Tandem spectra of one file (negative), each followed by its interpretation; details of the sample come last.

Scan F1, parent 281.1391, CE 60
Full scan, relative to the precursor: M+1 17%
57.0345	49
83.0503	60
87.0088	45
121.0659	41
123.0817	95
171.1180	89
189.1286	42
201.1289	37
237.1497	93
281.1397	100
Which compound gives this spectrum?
Likely formula C15H22O5 ([M-H]-, ion C15H21O5-). (p = 0.97). RT 4.9 min.
Candidates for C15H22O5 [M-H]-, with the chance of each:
- 43% CC(C=CC1(O)C2(C)COC1(C)CC(O)C2)=CC(=O)O
- 9% CC(C=CC1CC2(CO2)CC(CC(=O)O)O1)=CCCO
- 48% none of these
Annotated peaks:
- m/z 281.1397 C15H21O5- (precursor)
- m/z 237.1497 C14H21O3-
- m/z 201.1289 C14H17O-
- m/z 189.1286 C13H17O-
- m/z 171.1180 C13H15-
- m/z 123.0817 C8H11O-
- m/z 121.0659 C8H9O-
- m/z 87.0088 C3H3O3-
- m/z 83.0503 C5H7O-
- m/z 57.0345 C3H5O-

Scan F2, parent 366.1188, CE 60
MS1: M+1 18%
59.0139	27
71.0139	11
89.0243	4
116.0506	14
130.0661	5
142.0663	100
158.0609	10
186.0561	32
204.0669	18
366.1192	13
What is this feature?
Likely formula C17H21NO8 ([M-H]-, ion C17H20NO8-). (p = 1.00). RT 4.9 min.
Candidates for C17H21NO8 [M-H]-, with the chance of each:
- 22% O=C(O)C(Cc1c[nH]c2ccccc12)OC1OC(CO)C(O)C(O)C1O (in silico)
- 5% O=C(OC1OC(CO)C(O)C(O)C1O)C(O)Cc1cc2ccccc2[nH]1
- 73% none of these
Annotated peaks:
- m/z 366.1192 C17H20NO8- (precursor)
- m/z 204.0669 C11H10NO3-
- m/z 186.0561 C11H8NO2-
- m/z 158.0609 C10H8NO-
- m/z 142.0663 C10H8N-
- m/z 130.0661 C9H8N-
- m/z 116.0506 C8H6N-
- m/z 89.0243 C3H5O3-
- m/z 71.0139 C3H3O2-
- m/z 59.0139 C2H3O2-

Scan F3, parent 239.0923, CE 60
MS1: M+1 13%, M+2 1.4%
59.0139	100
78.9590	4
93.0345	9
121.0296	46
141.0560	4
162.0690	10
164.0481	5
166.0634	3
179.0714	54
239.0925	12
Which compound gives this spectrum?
Composition C12H15O5-; not identified further. (p = 1.00). RT 4.9 min.
Annotated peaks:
- m/z 239.0925 C12H15O5- (precursor)
- m/z 179.0714 C10H11O3-
- m/z 121.0296 C7H5O2-
- m/z 93.0345 C6H5O-
- m/z 59.0139 C2H3O2-

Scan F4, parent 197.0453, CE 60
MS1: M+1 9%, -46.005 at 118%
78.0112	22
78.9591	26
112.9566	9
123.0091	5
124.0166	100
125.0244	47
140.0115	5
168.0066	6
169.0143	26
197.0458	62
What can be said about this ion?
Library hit: Ethyl gallate; C9H10O5; [M-H]-; CCOC(=O)c1cc(O)c(O)c(O)c1. RT 5.0 min.
Annotated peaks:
- m/z 197.0458 C9H9O5- (precursor)
- m/z 169.0143 C7H5O5- gallate
- m/z 125.0244 C6H5O3-
- m/z 124.0166 C6H4O3-•

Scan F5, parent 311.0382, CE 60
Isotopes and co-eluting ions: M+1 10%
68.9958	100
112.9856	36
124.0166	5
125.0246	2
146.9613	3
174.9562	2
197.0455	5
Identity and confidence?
Ethyl gallate, CCOC(=O)c1cc(O)c(O)c(O)c1; C9H10O5, [M+CF3COO]-. No standard was run. This ion alone may not settle the call. (p = 0.93). RT 5.0 min.
Annotated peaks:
- m/z 197.0455 C9H9O5-
- m/z 112.9856 C2F3O2-
- m/z 68.9958 CF3-

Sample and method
Instrument: Thermo Q Exactive Orbitrap
Study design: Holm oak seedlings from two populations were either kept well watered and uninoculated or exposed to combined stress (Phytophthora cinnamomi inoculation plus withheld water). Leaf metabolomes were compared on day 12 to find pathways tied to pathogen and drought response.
This injection: method: negative mode; run type: pooled QC; material: Plant; chromatography: Reversed phase; ACQUITY UPLC BEH C18 (100 x 2.1mm,1.7um)
Study: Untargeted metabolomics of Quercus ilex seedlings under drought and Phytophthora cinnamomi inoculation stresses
